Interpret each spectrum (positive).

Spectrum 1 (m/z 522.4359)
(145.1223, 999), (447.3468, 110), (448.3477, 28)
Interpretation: Likely formula C28H56O7 ([M+NH4]+, ion C28H60NO7+). Confidence 0.96. RT 6.0 min.
Peak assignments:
m/z 145.1223 C8H17O2+

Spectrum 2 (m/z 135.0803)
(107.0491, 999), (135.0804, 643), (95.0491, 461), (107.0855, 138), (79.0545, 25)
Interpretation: The ion is C9H11O+. Likely class: Phenol ethers. Confidence 1.00. RT 6.1 min.
Peak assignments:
m/z 95.0491 C6H7O+ (loss of C3H4)
m/z 107.0491 C7H7O+ (loss of C2H4)
m/z 107.0855 C8H11+ (loss of CO)
m/z 135.0804 C9H11O+ precursor

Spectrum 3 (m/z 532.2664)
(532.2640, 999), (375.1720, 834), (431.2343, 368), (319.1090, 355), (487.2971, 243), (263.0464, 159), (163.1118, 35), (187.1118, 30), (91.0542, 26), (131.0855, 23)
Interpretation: Not annotated. RT 6.1 min.

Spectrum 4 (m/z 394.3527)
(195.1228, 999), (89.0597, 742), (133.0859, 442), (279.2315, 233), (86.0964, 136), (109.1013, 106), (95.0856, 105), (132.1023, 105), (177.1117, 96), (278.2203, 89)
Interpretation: Likely formula C21H44O5 ([M+NH4]+, ion C21H48NO5+). Likely class: Organooxygen compounds. Confidence 0.92. RT 6.1 min.
Possible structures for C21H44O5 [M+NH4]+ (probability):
2-[2-[2-(2-tridecoxyethoxy)ethoxy]ethoxy]ethanol, CCCCCCCCCCCCCOCCOCCOCCOCCO: 0.13
2-[2-[2-(2-tridecan-7-yloxyethoxy)ethoxy]ethoxy]ethanol, CCCCCCC(CCCCCC)OCCOCCOCCOCCO: 0.06
CCCCCCCCCCCC(C)OCCOCCOCCOCCO (in silico): 0.04
none of these: 0.77
Peak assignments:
m/z 95.0856 C7H11+
m/z 109.1013 C8H13+
m/z 195.1228 C8H19O5+

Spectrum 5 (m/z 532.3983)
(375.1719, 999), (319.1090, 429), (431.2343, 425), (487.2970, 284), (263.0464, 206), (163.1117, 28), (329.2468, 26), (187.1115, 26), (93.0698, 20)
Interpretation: Unknown. RT 6.1 min.

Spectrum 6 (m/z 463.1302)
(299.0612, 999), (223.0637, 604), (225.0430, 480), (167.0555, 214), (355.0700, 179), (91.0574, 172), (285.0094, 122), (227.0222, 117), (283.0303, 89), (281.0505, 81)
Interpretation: The ion is C23H22F3N2O3S+. Confidence 0.92. RT 6.1 min.
Peak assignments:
m/z 91.0574 C4H11S+

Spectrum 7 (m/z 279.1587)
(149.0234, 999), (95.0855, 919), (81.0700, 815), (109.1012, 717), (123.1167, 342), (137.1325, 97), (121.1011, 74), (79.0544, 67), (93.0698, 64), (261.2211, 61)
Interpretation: Likely formula C16H22O4 ([M+H]+, ion C16H23O4+). Confidence 0.97. RT 6.2 min.
Peak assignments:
m/z 79.0544 C6H7+
m/z 81.0700 C6H9+
m/z 93.0698 C7H9+
m/z 95.0855 C7H11+
m/z 109.1012 C8H13+
m/z 121.1011 C9H13+
m/z 123.1167 C9H15+
m/z 137.1325 C10H17+
m/z 149.0234 C8H5O3+

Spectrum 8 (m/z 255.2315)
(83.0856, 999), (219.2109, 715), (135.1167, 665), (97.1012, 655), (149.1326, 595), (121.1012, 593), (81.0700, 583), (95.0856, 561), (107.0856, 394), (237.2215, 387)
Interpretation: The ion is C16H31O2+. Likely class: Fatty Acyls. Confidence 1.00. RT 6.2 min.
Peak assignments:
m/z 81.0700 C6H9+
m/z 83.0856 C6H11+
m/z 95.0856 C7H11+
m/z 97.1012 C7H13+
m/z 107.0856 C8H11+
m/z 121.1012 C9H13+
m/z 135.1167 C10H15+
m/z 219.2109 C16H27+ (loss of 2 H2O)
m/z 237.2215 C16H29O+ (loss of H2O)

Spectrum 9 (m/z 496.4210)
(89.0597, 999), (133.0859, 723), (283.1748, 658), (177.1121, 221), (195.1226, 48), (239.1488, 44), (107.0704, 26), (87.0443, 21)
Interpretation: Likely formula C26H54O7 ([M+NH4]+, ion C26H58NO7+). Likely class: Organooxygen compounds. Confidence 0.92. RT 6.3 min.
Possible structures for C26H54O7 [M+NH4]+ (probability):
3,6,9,12,15,18-Hexaoxadotriacontan-1-ol, CCCCCCCCCCCCCCOCCOCCOCCOCCOCCOCCO: 0.30
CCCCCCCCCCCCC(C)OCCOCCOCCOCCOCCOCCO (in silico): 0.07
none of these: 0.63
Peak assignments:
m/z 195.1226 C8H19O5+
m/z 239.1488 C10H23O6+
m/z 283.1748 C12H27O7+

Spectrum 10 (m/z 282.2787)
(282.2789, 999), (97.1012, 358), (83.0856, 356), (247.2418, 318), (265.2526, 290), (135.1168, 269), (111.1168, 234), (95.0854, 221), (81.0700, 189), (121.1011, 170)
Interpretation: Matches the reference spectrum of FA 18:1 amide: C18H35NO, ion [M+H]+. Compound class: fatty acid amide. RT 6.3 min.
Peak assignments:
m/z 81.0700 C6H9+
m/z 83.0856 C6H11+
m/z 95.0854 C7H11+
m/z 97.1012 C7H13+
m/z 111.1168 C8H15+
m/z 121.1011 C9H13+
m/z 135.1168 C10H15+
m/z 247.2418 C18H31+ (loss of H2O + NH3)
m/z 265.2526 C18H33O+ (loss of NH3)
m/z 282.2789 C18H36NO+ precursor

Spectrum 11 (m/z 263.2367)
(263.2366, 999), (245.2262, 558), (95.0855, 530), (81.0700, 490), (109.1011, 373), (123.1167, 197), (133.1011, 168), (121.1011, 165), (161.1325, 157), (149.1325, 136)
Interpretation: The ion is C18H31O+. Likely class: Fatty Acyls. May be an in-source fragment. Confidence 1.00. RT 6.4 min.
Peak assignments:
m/z 81.0700 C6H9+
m/z 95.0855 C7H11+
m/z 109.1011 C8H13+
m/z 121.1011 C9H13+
m/z 123.1167 C9H15+
m/z 133.1011 C10H13+
m/z 149.1325 C11H17+
m/z 161.1325 C12H17+
m/z 245.2262 C18H29+ (loss of H2O)
m/z 263.2366 C18H31O+ precursor

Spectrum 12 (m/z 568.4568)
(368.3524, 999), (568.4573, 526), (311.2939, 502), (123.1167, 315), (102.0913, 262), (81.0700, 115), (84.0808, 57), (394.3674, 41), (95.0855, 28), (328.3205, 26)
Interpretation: The ion is C33H62NO6+. Likely class: Fatty Acyls. Confidence 0.99. RT 6.4 min.
Peak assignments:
m/z 81.0700 C6H9+
m/z 84.0808 C5H10N+
m/z 102.0913 C5H12NO+
m/z 123.1167 C9H15+
m/z 311.2939 C20H39O2+
m/z 368.3524 C23H46NO2+
m/z 394.3674 C25H48NO2+
m/z 568.4573 C33H62NO6+ precursor

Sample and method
Organism or sample type: Homo sapiens
Acquired on: Q Exactive
Study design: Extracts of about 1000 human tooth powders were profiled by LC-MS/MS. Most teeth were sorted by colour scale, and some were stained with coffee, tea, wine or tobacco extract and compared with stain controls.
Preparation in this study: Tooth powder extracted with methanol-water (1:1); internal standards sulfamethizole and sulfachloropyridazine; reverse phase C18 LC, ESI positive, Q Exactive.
Extract: methanol-water (1:1)
Material: tooth powder
Clinical group: no disease reported
Method: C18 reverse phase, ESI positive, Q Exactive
Dataset: phase2 1000 teeth
Keywords: Teeth, Stains
